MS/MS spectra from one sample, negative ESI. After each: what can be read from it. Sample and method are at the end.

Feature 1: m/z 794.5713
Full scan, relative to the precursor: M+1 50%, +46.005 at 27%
{91.977, 281}
{227.857, 87}
{232.914, 76}
{279.233, 583} (C18H31O2-)
{283.264, 432} (C18H35O2-)
{331.265, 1000} (C22H35O2-)
-> Ion C45H81NO8P-, likely [M-H]- of C45H82NO8P; structure open. Class: Glycerophospholipids. Confidence 0.99. RT 12.8 min. CE 27.5.

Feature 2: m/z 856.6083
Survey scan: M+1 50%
{91.975, 42}
{168.044, 139} (C4H11NO4P-)
{283.264, 354} (C18H35O2-)
{305.249, 1000} (C20H33O2-)
{508.341, 51} (C25H51NO7P-)
{796.645, 203}
-> Ion C47H87NO10P-, likely [M+HCOO]- of C46H86NO8P; structure open. Class: Glycerophospholipids. Confidence 0.94. RT 12.8 min. CE 27.5.

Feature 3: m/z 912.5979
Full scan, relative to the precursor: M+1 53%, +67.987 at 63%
{91.972, 96}
{91.978, 154}
{112.987, 1000}
{116.075, 47}
{203.220, 51}
{283.243, 172}
{303.232, 68}
{327.234, 340}
{389.366, 57} (C23H49O4-)
{409.689, 58}
{448.318, 65}
{455.710, 58}
{466.329, 113}
{661.040, 66}
{726.583, 61}
{776.556, 194}
{890.381, 59}
-> Ion formula C47H88NNaO12P-; adduct and structure open. Another ion of the same compound would help confirm this. Confidence 0.93. RT 12.3 min. CE 27.5.

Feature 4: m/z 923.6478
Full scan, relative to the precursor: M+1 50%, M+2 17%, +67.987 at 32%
{91.973, 152}
{91.979, 74}
{112.987, 1000}
{168.045, 45} (C11H6NO-)
{795.639, 175}
-> Ion formula C49H93N2NaO10P-; adduct and structure open. Another ion of the same compound would help confirm this. Confidence 0.97. RT 13.0 min. CE 27.5.

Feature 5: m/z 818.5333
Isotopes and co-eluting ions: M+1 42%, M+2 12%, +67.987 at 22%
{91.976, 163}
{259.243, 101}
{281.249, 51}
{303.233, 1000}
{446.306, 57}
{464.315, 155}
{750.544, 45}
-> [M-H+HCOONa]- of PE O-38:5, C43H78NO7P. Another ion of the same compound would help confirm this. Confidence 0.91. RT 12.5 min. CE 27.5.

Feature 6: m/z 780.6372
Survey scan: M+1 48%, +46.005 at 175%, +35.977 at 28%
{59.014, 547} (C2H3O2-)
{71.014, 521} (C3H3O2-)
{82.911, 133}
{89.025, 1000} (C3H5O3-)
{91.975, 768}
{101.026, 489} (C4H5O3-)
{113.026, 352} (C5H5O3-)
{116.008, 180}
{119.036, 481} (C4H7O4-)
{206.057, 167}
{313.763, 168}
{350.850, 162}
{362.340, 252}
{488.463, 205}
{611.195, 200}
{618.586, 579} (C40H76NO3- loss of C6H10O5)
-> Ion C46H86NO8-, likely [M-H]- of C46H87NO8; structure open. Confidence 0.97. RT 13.2 min. CE 27.5.

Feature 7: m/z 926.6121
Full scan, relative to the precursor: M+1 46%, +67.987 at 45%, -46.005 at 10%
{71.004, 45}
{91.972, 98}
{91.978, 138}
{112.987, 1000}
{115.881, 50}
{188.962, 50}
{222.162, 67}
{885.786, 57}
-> Ion formula C48H90NNaO12P-; adduct and structure open. Another ion of the same compound would help confirm this. Confidence 0.98. RT 13.2 min. CE 27.5.

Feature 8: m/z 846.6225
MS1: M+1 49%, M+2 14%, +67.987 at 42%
{91.972, 83}
{91.978, 64}
{281.248, 1000} (C18H33O2-)
{283.264, 374} (C18H35O2-)
{417.085, 43}
{458.029, 45}
{772.581, 52}
-> Lipid: PC 18:0_18:1 (C44H86NO8P, [M+CH3COO]-). Chain lengths come from the fragments; sn-positions and double-bond positions are open. RT 13.1 min. CE 27.5.

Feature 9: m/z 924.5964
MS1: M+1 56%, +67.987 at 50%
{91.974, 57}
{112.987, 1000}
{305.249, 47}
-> Ion formula C48H88NNaO12P-; adduct and structure open. Another ion of the same compound would help confirm this. Confidence 0.96. RT 12.6 min. CE 27.5.

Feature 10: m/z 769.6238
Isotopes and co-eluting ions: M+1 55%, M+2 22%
{78.959, 331} (O3P-)
{91.974, 484}
{91.980, 154}
{120.051, 68}
{147.122, 74}
{168.044, 888} (C4H11NO4P-)
{233.854, 77}
{243.900, 81}
{769.624, 1000} (precursor)
-> Ion formula C44H86N2O6P-; adduct and structure open. Another ion of the same compound would help confirm this. Confidence 0.94. RT 12.7 min. CE 27.5.

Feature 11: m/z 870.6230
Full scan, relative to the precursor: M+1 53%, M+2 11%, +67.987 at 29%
{91.976, 619}
{251.012, 73} (C11H8O5P-)
{281.251, 95} (C18H33O2-)
{283.265, 324} (C18H35O2-)
{305.249, 1000} (C20H33O2-)
{593.281, 90}
{826.608, 76}
-> Ion C48H89NO10P-, likely [M+HCOO]- of C47H88NO8P; structure open. Class: Glycerophospholipids. Confidence 0.99. RT 12.5 min. CE 27.5.

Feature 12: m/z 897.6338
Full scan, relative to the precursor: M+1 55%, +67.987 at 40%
{77.086, 67}
{91.974, 319}
{110.088, 76}
{112.987, 1000} (C2H2NaO4-)
{135.169, 71}
{270.984, 87}
{291.175, 72}
{336.936, 79}
{405.656, 100}
{769.619, 188}
-> Ion formula C47H91N2NaO10P-; adduct and structure open. Another ion of the same compound would help confirm this. Confidence 0.94. RT 12.7 min. CE 27.5.

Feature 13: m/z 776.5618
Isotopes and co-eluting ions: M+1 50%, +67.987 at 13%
{91.976, 178}
{140.013, 46} (C2H7NO4P-)
{196.038, 43} (C5H11NO5P-)
{231.212, 83} (C17H27-)
{285.259, 283} (C21H33-)
{329.249, 1000} (C22H33O2-)
{446.305, 89} (C23H45NO5P-)
{464.313, 252} (C23H47NO6P-)
-> Ion C45H79NO7P-, likely [M-H]- of C45H80NO7P; structure open. Confidence 0.97. RT 13.2 min. CE 27.5.

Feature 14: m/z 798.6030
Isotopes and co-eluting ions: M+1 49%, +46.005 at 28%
{89.984, 42} (CNO4-)
{90.933, 43}
{91.973, 147}
{91.979, 109}
{168.045, 66}
{226.155, 48}
{279.232, 94}
{283.265, 273} (C18H35O2-)
{307.265, 1000} (C20H35O2-)
{474.250, 52}
-> Ion C45H85NO8P-, likely [M-H]- of C45H86NO8P; structure open. Class: Glycerophospholipids. Confidence 0.97. RT 13.2 min. CE 27.5.
Ranked candidates for C45H86NO8P [M-H]-: CCCCCC=CCC=CCCCCCCCCCC(=O)OCC(COP(=O)(O)OCCN(C)C)OC(=O)CCCCCCCCCCCCCCCCC, p=0.26; CCCCCC=CCC=CCCCCCCCCCC(=O)OC(COC(=O)CCCCCCCCCCCCCCCCC)COP(=O)(O)OCCN(C)C, p=0.20; other, p=0.54

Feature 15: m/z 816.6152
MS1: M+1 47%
{91.974, 81}
{279.233, 1000} (C18H31O2-)
{494.365, 74} (C25H53NO6P-)
{756.597, 59} (C43H83NO7P- loss of C2H4O2)
-> Ion C45H87NO9P-, likely [M+HCOO]- of C44H86NO7P; structure open. Class: Glycerophospholipids. Confidence 0.98. RT 12.7 min. CE 27.5.

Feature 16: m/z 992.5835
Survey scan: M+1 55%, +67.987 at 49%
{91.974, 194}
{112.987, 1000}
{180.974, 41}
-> Unassigned. RT 12.5 min. CE 27.5.

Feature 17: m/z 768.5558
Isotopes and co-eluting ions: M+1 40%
{91.976, 159}
{283.264, 369} (C18H35O2-)
{305.249, 1000} (C20H33O2-)
{480.315, 40}
{638.524, 40}
{755.240, 41}
-> Ion C43H79NO8P-, likely [M-H]- of C43H80NO8P; structure open. Confidence 0.92. RT 12.9 min. CE 27.5.

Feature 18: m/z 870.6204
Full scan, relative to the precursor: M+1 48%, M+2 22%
{91.977, 508}
{168.044, 111} (C4H11NO4P-)
{182.006, 103}
{297.279, 304} (C19H37O2-)
{305.249, 1000} (C20H33O2-)
{316.103, 116}
{628.038, 142}
{662.915, 122}
{685.130, 150}
{796.643, 223}
{862.948, 112}
-> Tentative composition C48H89NO10P-. RT 12.8 min. CE 27.5.

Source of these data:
Mass spectrometer: Thermo Q Exactive Orbitrap
This injection: run type: pooled QC; chromatography: Reversed phase; Thermo Acclaim C30 (150 x 2.1mm,3um); material: Blood (plasma)
Study: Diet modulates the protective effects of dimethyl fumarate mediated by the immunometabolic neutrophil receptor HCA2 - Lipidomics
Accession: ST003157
